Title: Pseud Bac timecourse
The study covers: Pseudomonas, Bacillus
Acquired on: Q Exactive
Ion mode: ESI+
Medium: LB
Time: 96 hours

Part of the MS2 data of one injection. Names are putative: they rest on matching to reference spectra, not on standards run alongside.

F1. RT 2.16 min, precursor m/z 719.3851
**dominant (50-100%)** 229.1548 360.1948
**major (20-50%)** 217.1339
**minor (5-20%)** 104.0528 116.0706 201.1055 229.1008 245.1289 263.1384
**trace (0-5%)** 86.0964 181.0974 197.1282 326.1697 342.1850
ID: No confident match or formula.

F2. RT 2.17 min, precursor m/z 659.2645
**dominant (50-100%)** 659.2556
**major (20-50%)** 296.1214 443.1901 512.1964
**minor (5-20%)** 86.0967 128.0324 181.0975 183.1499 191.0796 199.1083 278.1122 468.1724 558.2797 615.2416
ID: No confident match or formula.

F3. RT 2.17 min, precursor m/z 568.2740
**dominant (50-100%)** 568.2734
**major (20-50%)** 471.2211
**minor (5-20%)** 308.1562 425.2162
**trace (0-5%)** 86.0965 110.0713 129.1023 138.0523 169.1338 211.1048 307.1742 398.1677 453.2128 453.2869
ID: Ion C27H39N5NaO7+, likely [M+Na]+ of C27H39N5O7; structure open. Likely class: Polypeptides. Estimated probability 0.98.
Candidates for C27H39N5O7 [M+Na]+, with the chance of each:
CC(N)C(=O)NC(C(=O)N1CCCC1C(=O)NC(Cc1ccc(O)cc1)C(=O)N1CCCC1C(=O)O)C(C)C, p=8%
CC(C)CC(N)C(=O)NCC(=O)N1CCCC1C(=O)NC(Cc1ccc(O)cc1)C(=O)N1CCCC1C(=O)O (in silico), p=5%
not listed, p=87%
Annotated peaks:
568.2734 C27H39N5NaO7+ precursor
471.2211 C22H32N4NaO6+
453.2869 C26H37N4O3+
425.2162 C21H30N4NaO4+
308.1562 C10H22N5O6+
211.1048 C8H16N2NaO3+
169.1338 C9H17N2O+
138.0523 C5H9NNaO2+
129.1023 C6H13N2O+
110.0713 C5H8N3+
86.0965 C5H12N+

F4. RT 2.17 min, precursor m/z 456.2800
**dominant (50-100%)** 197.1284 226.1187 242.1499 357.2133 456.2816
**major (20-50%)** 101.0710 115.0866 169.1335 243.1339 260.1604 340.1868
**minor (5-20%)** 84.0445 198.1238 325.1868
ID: Ion C21H38N5O6+, likely [M+H]+ of C21H37N5O6; structure open. Estimated probability 1.00.
Candidates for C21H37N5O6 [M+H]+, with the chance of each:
CC(C)CC(NC(=O)C(CCC(N)=O)NC(=O)C1CCCN1C(=O)C(N)C(C)C)C(=O)O (in silico), p=15%
CCC(C)C(NC(=O)C(CCC(N)=O)NC(=O)C1CCCN1C(=O)C(N)C(C)C)C(=O)O (in silico), p=5%
not listed, p=80%
Annotated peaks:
456.2816 C21H38N5O6+ precursor
357.2133 C16H29N4O5+
340.1868 C16H26N3O5+
325.1868 C15H25N4O4+
260.1604 C11H22N3O4+
243.1339 C11H19N2O4+
242.1499 C11H20N3O3+
226.1187 C10H16N3O3+
198.1238 C9H16N3O2+
197.1284 C10H17N2O2+
169.1335 C9H17N2O+
115.0866 C5H11N2O+
101.0710 C4H9N2O+
84.0445 C4H6NO+

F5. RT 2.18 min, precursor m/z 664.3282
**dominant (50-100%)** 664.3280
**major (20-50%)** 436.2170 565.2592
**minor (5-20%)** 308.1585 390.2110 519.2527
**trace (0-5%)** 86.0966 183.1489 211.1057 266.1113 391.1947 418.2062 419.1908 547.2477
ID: Ion C28H47N7NaO10+, likely [M+Na]+ of C28H47N7O10; structure open. Estimated probability 0.92.
Annotated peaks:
664.3280 C28H47N7NaO10+ precursor
547.2477 C23H36N6NaO8+
519.2527 C22H36N6NaO7+
211.1057 C8H16N2NaO3+
183.1489 C10H19N2O+
86.0966 C5H12N+

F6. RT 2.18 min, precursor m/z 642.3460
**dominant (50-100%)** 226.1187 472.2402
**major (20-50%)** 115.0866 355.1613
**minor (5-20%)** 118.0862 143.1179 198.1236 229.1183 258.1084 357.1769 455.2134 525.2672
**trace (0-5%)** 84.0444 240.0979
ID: Ion C28H48N7O10+, likely [M+H]+ of C28H47N7O10; structure open. Likely class: Polypeptides. Estimated probability 1.00.
Candidates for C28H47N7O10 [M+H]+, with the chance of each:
CCC(C)C(NC(=O)CN)C(=O)N1CCCC1C(=O)NC(CCC(N)=O)C(=O)NC(CCC(=O)O)C(=O)NC(C(=O)O)C(C)C (in silico), p=10%
not listed, p=90%
Annotated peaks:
472.2402 C20H34N5O8+
455.2134 C20H31N4O8+
258.1084 C10H16N3O5+
240.0979 C10H14N3O4+
229.1183 C10H17N2O4+
226.1187 C10H16N3O3+
198.1236 C9H16N3O2+
143.1179 C7H15N2O+
118.0862 C5H12NO2+
115.0866 C5H11N2O+
84.0444 C4H6NO+

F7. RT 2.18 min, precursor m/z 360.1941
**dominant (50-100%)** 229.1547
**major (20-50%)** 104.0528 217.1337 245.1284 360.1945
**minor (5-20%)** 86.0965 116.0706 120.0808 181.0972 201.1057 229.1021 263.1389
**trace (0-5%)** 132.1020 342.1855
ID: The ion is C19H26N3O4+. Likely class: Polypeptides. Possibly formed in the source. Estimated probability 0.99.
Annotated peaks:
360.1945 C19H26N3O4+ precursor
263.1389 C14H19N2O3+
245.1284 C14H17N2O2+
229.1547 C11H21N2O3+
229.1021 C18H13+
217.1337 C13H17N2O+
181.0972 C9H13N2O2+
120.0808 C8H10N+
116.0706 C5H10NO2+
86.0965 C5H12N+

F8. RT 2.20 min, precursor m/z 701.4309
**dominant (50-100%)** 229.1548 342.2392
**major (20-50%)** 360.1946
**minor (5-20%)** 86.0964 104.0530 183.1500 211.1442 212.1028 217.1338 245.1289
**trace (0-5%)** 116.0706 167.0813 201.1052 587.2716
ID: No annotation.

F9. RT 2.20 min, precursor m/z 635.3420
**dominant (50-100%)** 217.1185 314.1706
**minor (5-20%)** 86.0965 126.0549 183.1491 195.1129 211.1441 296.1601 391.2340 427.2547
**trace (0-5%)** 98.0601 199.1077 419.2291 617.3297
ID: Ion C30H47N6O9+, likely [M+H]+ of C30H46N6O9; structure open. Likely class: Polypeptides. Estimated probability 0.94.
Candidates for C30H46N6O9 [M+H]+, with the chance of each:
CC(C)CC(NC(=O)C1CCCN1C(=O)C1CCC(=O)N1)C(=O)N1CCCC1C(=O)N1CCCC1C(=O)NC(C(=O)O)C(C)O (in silico), p=13%
CCC(C)C(NC(=O)C1CCCN1C(=O)C1CCC(=O)N1)C(=O)N1CCCC1C(=O)N1CCCC1C(=O)NC(C(=O)O)C(C)O (in silico), p=3%
not listed, p=84%
Annotated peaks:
427.2547 C20H35N4O6+
314.1706 C14H24N3O5+
296.1601 C14H22N3O4+
217.1185 C9H17N2O4+
211.1441 C11H19N2O2+
199.1077 C9H15N2O3+
195.1129 C10H15N2O2+
183.1491 C10H19N2O+
126.0549 C6H8NO2+
98.0601 C5H8NO+
86.0965 C5H12N+

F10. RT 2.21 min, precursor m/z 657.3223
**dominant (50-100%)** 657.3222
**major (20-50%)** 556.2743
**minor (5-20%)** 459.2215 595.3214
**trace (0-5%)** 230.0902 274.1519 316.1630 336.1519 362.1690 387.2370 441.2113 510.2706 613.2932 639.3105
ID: Ion C30H46N6NaO9+, likely [M+Na]+ of C30H46N6O9; structure open. Likely class: Polypeptides. Estimated probability 1.00.
Candidates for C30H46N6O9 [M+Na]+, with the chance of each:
CC(C)CC(NC(=O)C1CCCN1C(=O)C1CCC(=O)N1)C(=O)N1CCCC1C(=O)N1CCCC1C(=O)NC(C(=O)O)C(C)O (in silico), p=13%
CCC(C)C(NC(=O)C1CCCN1C(=O)C1CCC(=O)N1)C(=O)N1CCCC1C(=O)N1CCCC1C(=O)NC(C(=O)O)C(C)O (in silico), p=7%
not listed, p=80%
Annotated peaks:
657.3222 C30H46N6NaO9+ precursor
639.3105 C30H44N6NaO8+
613.2932 C28H42N6NaO8+
595.3214 C29H44N6NaO6+
362.1690 C16H25N3NaO5+
230.0902 C10H13N3NaO2+

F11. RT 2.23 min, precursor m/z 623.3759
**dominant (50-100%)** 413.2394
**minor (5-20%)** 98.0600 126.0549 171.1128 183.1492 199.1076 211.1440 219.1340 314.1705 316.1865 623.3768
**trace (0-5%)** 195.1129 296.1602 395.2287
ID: Ion C30H51N6O8+, likely [M+H]+ of C30H50N6O8; structure open. Likely class: Polypeptides. Estimated probability 0.99.
Candidates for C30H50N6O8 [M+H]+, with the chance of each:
CCC(C)C(NC(=O)C1CCCN1)C(=O)N1CCCC1C(=O)N1CCCC1C(=O)NC(C(=O)NC(C(=O)O)C(C)C)C(C)O (in silico), p=18%
not listed, p=82%
Annotated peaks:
623.3768 C30H51N6O8+ precursor
413.2394 C19H33N4O6+
316.1865 C14H26N3O5+
314.1705 C14H24N3O5+
219.1340 C9H19N2O4+
211.1440 C11H19N2O2+
199.1076 C9H15N2O3+
195.1129 C10H15N2O2+
183.1492 C10H19N2O+
171.1128 C8H15N2O2+
126.0549 C6H8NO2+
98.0600 C5H8NO+

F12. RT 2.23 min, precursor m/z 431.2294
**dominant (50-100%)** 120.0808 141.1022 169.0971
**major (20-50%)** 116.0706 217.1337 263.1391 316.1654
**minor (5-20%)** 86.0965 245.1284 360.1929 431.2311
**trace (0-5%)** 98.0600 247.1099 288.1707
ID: Ion C22H31N4O5+, likely [M+H]+ of C22H30N4O5; structure open. Likely class: Polypeptides. Estimated probability 0.99.
Candidates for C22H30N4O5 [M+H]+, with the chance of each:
CC(N)C(=O)N1CCCC1C(=O)NC(Cc1ccccc1)C(=O)N1CCCC1C(=O)O (in silico), p=22%
not listed, p=78%
Annotated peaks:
431.2311 C22H31N4O5+ precursor
360.1929 C19H26N3O4+
316.1654 C17H22N3O3+
263.1391 C14H19N2O3+
245.1284 C14H17N2O2+
217.1337 C13H17N2O+
169.0971 C8H13N2O2+
141.1022 C7H13N2O+
120.0808 C8H10N+
116.0706 C5H10NO2+
86.0965 C5H12N+

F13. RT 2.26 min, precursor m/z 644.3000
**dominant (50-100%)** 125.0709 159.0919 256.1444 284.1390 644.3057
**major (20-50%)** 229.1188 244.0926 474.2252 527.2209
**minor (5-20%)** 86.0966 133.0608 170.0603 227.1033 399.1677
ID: Ion C30H42N7O9+, likely [M+H]+ of C30H41N7O9; structure open. Likely class: Polypeptides. Estimated probability 0.96.
Candidates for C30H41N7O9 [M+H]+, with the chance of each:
CC(C)C(NC(=O)C(CCC(N)=O)NC(=O)C(CC(=O)O)NC(=O)C(Cc1c[nH]c2ccccc12)NC(=O)C1CCCN1)C(=O)O (in silico), p=20%
not listed, p=80%
Annotated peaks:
644.3057 C30H42N7O9+ precursor
284.1390 C16H18N3O2+
256.1444 C15H18N3O+
244.0926 C9H14N3O5+
170.0603 C11H8NO+
159.0919 C10H11N2+
133.0608 C4H9N2O3+
125.0709 C6H9N2O+
86.0966 C5H12N+

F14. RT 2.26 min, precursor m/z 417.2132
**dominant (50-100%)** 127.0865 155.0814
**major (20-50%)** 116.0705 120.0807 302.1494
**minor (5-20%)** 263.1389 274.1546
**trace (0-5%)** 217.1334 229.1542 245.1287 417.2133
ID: Ion C21H29N4O5+, likely [M+H]+ of C21H28N4O5; structure open. Likely class: Polypeptides. Estimated probability 0.99.
Candidates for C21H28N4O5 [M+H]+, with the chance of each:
NCC(=O)N1CCCC1C(=O)NC(Cc1ccccc1)C(=O)N1CCCC1C(=O)O (in silico), p=21%
not listed, p=79%
Annotated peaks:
417.2133 C21H29N4O5+ precursor
302.1494 C16H20N3O3+
274.1546 C15H20N3O2+
263.1389 C14H19N2O3+
155.0814 C7H11N2O2+
127.0865 C6H11N2O+
120.0807 C8H10N+
116.0705 C5H10NO2+

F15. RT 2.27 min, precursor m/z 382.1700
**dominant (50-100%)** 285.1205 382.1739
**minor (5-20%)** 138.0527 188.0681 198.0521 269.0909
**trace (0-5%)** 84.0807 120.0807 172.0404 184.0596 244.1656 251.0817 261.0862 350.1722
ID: No annotation.

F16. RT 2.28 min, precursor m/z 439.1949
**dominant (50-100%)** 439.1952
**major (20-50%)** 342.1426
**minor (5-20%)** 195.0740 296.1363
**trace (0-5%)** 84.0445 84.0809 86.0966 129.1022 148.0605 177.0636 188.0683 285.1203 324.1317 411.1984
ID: Ion C21H28N4NaO5+, likely [M+Na]+ of C21H28N4O5; structure open. Estimated probability 0.99.
Candidates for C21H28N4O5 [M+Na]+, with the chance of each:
NCC(=O)N1CCCC1C(=O)NC(Cc1ccccc1)C(=O)N1CCCC1C(=O)O (in silico), p=16%
not listed, p=84%
Annotated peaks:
439.1952 C21H28N4NaO5+ precursor
342.1426 C16H21N3NaO4+
324.1317 C16H19N3NaO3+
296.1363 C15H19N3NaO2+
195.0740 C7H12N2NaO3+
188.0683 C9H11NNaO2+
177.0636 C7H10N2NaO2+
148.0605 C5H10NO4+
129.1022 C6H13N2O+
86.0966 C5H12N+

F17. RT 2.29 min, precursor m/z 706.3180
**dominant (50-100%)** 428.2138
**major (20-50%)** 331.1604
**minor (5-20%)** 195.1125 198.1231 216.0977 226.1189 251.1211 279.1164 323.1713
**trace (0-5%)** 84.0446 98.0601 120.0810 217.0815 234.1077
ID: No annotation.

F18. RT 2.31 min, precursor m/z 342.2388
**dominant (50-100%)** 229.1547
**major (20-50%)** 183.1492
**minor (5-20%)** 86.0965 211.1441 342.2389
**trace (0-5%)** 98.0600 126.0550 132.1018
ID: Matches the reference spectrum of diprotin A. Formula C17H31N3O4, ion [M+H]+, structure CCC(C)C(N)C(=O)N1CCCC1C(=O)NC(C(=O)O)C(C)CC. Regioisomers cannot be ruled out by MS2. Class: Organic acids and derivatives / Carboxylic acids and derivatives.
Annotated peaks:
342.2389 C17H32N3O4+ precursor
229.1547 C11H21N2O3+
211.1441 C11H19N2O2+
183.1492 C10H19N2O+
132.1018 C6H14NO2+
126.0550 C6H8NO2+
98.0600 C5H8NO+
86.0965 C5H12N+

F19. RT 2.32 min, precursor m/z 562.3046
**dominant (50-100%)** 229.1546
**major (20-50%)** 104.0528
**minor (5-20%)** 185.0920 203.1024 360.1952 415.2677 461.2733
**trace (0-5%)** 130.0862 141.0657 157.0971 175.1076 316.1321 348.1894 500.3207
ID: No annotation.

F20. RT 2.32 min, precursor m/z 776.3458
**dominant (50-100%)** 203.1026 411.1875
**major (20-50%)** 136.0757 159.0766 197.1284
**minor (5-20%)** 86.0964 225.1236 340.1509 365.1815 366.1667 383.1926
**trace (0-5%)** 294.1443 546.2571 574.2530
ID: Ion C35H50N7O13+, likely [M+H]+ of C35H49N7O13; structure open. Likely class: Polypeptides. Estimated probability 0.92.
Candidates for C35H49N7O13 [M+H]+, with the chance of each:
CC(C)CC(NC(=O)C1CCC(=O)N1)C(=O)NC(CC(=O)O)C(=O)NC(C)C(=O)NC(Cc1ccc(O)cc1)C(=O)N1CCCC1C(=O)NC(CO)C(=O)O (in silico), p=10%
not listed, p=90%
Annotated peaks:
294.1443 C14H20N3O4+
225.1236 C11H17N2O3+
203.1026 C8H15N2O4+
197.1284 C10H17N2O2+
159.0766 C6H11N2O3+
136.0757 C8H10NO+
86.0964 C5H12N+

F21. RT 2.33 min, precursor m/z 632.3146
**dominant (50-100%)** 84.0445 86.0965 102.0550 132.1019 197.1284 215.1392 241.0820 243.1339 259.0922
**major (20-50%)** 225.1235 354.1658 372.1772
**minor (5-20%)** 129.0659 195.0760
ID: Ion C27H46N5O12+, likely [M+H]+ of C27H45N5O12; structure open. Likely class: Carboxylic acids and derivatives. Estimated probability 0.99.
Annotated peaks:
372.1772 C16H26N3O7+
354.1658 C16H24N3O6+
259.0922 C10H15N2O6+
243.1339 C11H19N2O4+
241.0820 C10H13N2O5+
225.1235 C11H17N2O3+
215.1392 C10H19N2O3+
197.1284 C10H17N2O2+
195.0760 C9H11N2O3+
132.1019 C6H14NO2+
129.0659 C5H9N2O2+
102.0550 C4H8NO2+
86.0965 C5H12N+
84.0445 C4H6NO+

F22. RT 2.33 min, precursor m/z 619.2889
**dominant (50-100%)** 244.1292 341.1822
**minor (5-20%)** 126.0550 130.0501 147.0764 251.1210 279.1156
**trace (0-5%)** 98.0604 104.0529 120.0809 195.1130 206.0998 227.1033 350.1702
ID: Ion C29H43N6O7S+, likely [M+H]+ of C29H42N6O7S; structure open. Likely class: Polypeptides. Estimated probability 0.98.
Candidates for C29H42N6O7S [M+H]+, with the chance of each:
CSCCC(N)C(=O)NC(Cc1ccccc1)C(=O)N1CCCC1C(=O)N1CCCC1C(=O)NC(CCC(N)=O)C(=O)O (in silico), p=22%
not listed, p=78%
Annotated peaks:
341.1822 C15H25N4O5+
251.1210 C13H19N2OS+
244.1292 C10H18N3O4+
195.1130 C10H15N2O2+
147.0764 C5H11N2O3+
130.0501 C5H8NO3+
126.0550 C6H8NO2+
104.0529 C4H10NS+
98.0604 C5H8NO+

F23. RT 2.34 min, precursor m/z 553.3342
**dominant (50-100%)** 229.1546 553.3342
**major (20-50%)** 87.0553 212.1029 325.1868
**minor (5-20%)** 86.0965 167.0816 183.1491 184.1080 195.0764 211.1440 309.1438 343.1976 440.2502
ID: Ion C26H45N6O7+, likely [M+H]+ of C26H44N6O7; structure open. Estimated probability 0.98.
Annotated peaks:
553.3342 C26H45N6O7+ precursor
440.2502 C20H34N5O6+
343.1976 C15H27N4O5+
325.1868 C15H25N4O4+
309.1438 C15H21N2O5+
229.1546 C11H21N2O3+
212.1029 C9H14N3O3+
211.1440 C11H19N2O2+
195.0764 C9H11N2O3+
184.1080 C8H14N3O2+
183.1491 C10H19N2O+
167.0816 C8H11N2O2+
87.0553 C3H7N2O+
86.0965 C5H12N+

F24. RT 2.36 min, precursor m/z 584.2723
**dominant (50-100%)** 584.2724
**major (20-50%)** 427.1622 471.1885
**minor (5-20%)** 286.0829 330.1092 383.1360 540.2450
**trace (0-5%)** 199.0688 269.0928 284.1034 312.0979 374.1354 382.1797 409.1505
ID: Ion C24H43N5NaO8S+, likely [M+Na]+ of C24H43N5O8S; structure open. Estimated probability 0.99.
Annotated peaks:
584.2724 C24H43N5NaO8S+ precursor
540.2450 C22H39N5NaO7S+
471.1885 C18H32N4NaO7S+
427.1622 C16H28N4NaO6S+
409.1505 C16H26N4NaO5S+
383.1360 C14H24N4NaO5S+
199.0688 C6H12N2NaO4+

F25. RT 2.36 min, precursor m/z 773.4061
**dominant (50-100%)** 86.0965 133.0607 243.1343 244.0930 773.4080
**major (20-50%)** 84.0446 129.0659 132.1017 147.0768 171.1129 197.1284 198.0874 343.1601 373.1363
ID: Ion C33H57N8O13+, likely [M+H]+ of C33H56N8O13; structure open. Estimated probability 0.93.
Annotated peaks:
773.4080 C33H57N8O13+ precursor
244.0930 C9H14N3O5+
198.0874 C8H12N3O3+
197.1284 C10H17N2O2+
171.1129 C8H15N2O2+
147.0768 C5H11N2O3+
133.0607 C4H9N2O3+
132.1017 C6H14NO2+
129.0659 C5H9N2O2+
86.0965 C5H12N+
84.0446 C4H6NO+

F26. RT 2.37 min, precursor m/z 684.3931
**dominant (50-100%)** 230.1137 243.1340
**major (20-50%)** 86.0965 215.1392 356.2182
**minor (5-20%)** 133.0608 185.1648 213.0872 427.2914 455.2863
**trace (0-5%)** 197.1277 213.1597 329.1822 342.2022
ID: Ion C31H54N7O10+, likely [M+H]+ of C31H53N7O10; structure open. Likely class: Carboxylic acids and derivatives. Estimated probability 0.97.
Annotated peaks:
243.1340 C11H19N2O4+
230.1137 C9H16N3O4+
215.1392 C10H19N2O3+
213.0872 C9H13N2O4+
185.1648 C10H21N2O+
133.0608 C4H9N2O3+
86.0965 C5H12N+

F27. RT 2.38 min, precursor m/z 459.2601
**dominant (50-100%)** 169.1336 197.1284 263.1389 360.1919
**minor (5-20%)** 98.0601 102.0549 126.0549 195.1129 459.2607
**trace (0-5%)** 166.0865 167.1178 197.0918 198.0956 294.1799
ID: Ion C24H35N4O5+, likely [M+H]+ of C24H34N4O5; structure open. Likely class: Polypeptides. Estimated probability 1.00.
Candidates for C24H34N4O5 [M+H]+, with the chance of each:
CC(C)C(N)C(=O)N1CCCC1C(=O)N1CCCC1C(=O)NC(Cc1ccccc1)C(=O)O (in silico), p=21%
not listed, p=79%
Annotated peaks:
459.2607 C24H35N4O5+ precursor
360.1919 C19H26N3O4+
263.1389 C14H19N2O3+
197.1284 C10H17N2O2+
197.0918 C9H13N2O3+
195.1129 C10H15N2O2+
169.1336 C9H17N2O+
126.0549 C6H8NO2+
102.0549 C4H8NO2+
98.0601 C5H8NO+

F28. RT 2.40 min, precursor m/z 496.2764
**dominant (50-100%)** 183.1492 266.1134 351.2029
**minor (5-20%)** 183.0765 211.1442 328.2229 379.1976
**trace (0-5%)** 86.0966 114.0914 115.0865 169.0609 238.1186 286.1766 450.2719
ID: Ion C23H38N5O7+, likely [M+H]+ of C23H37N5O7; structure open. Likely class: Polypeptides. Estimated probability 0.98.
Candidates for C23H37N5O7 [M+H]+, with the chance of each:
CCC(C)C(NC(=O)C1CCCN1C(=O)CNC(=O)C1CCC(=O)N1)C(=O)NC(C(=O)O)C(C)C (in silico), p=15%
CC(C)CC(NC(=O)C1CCCN1C(=O)CNC(=O)C1CCC(=O)N1)C(=O)NC(C(=O)O)C(C)C (in silico), p=4%
not listed, p=81%
Annotated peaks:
379.1976 C18H27N4O5+
351.2029 C17H27N4O4+
328.2229 C16H30N3O4+
266.1134 C12H16N3O4+
238.1186 C11H16N3O3+
211.1442 C11H19N2O2+
183.1492 C10H19N2O+
183.0765 C8H11N2O3+

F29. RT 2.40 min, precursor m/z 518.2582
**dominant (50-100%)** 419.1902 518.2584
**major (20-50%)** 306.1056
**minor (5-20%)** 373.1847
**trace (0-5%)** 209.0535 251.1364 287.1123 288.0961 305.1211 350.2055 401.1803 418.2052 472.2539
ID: Ion C23H37N5NaO7+, likely [M+Na]+ of C23H37N5O7; structure open. Likely class: Polypeptides. Estimated probability 0.98.
Candidates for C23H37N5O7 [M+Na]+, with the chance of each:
CCC(C)C(NC(=O)C1CCCN1C(=O)CNC(=O)C1CCC(=O)N1)C(=O)NC(C(=O)O)C(C)C (in silico), p=15%
CC(C)CC(NC(=O)C1CCCN1C(=O)CNC(=O)C1CCC(=O)N1)C(=O)NC(C(=O)O)C(C)C (in silico), p=7%
not listed, p=78%
Annotated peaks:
518.2584 C23H37N5NaO7+ precursor
419.1902 C18H28N4NaO6+
373.1847 C17H26N4NaO4+
209.0535 C7H10N2NaO4+

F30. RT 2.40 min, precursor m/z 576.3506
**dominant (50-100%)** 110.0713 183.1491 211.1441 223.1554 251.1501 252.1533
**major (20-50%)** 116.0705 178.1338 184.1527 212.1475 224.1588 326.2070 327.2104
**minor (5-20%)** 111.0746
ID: Ion C28H46N7O6+, likely [M+H]+ of C28H45N7O6; structure open. Likely class: Polypeptides. Estimated probability 0.98.
Candidates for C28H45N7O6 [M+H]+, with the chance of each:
CC(C)CC(NC(=O)C1CCCN1C(=O)C(CC(C)C)NC(=O)C(N)Cc1cnc[nH]1)C(=O)N1CCCC1C(=O)O, p=13%
CCC(C)C(NC(=O)C1CCCN1C(=O)C(NC(=O)C(N)Cc1cnc[nH]1)C(C)CC)C(=O)N1CCCC1C(=O)O (in silico), p=4%
CCC(C)C(NC(=O)C(N)Cc1cnc[nH]1)C(=O)N1CCCC1C(=O)NC(CC(C)C)C(=O)N1CCCC1C(=O)O (in silico), p=3%
not listed, p=80%
Annotated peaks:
326.2070 C16H28N3O4+
223.1554 C11H19N4O+
211.1441 C11H19N2O2+
183.1491 C10H19N2O+
178.1338 C10H16N3+
116.0705 C5H10NO2+
110.0713 C5H8N3+
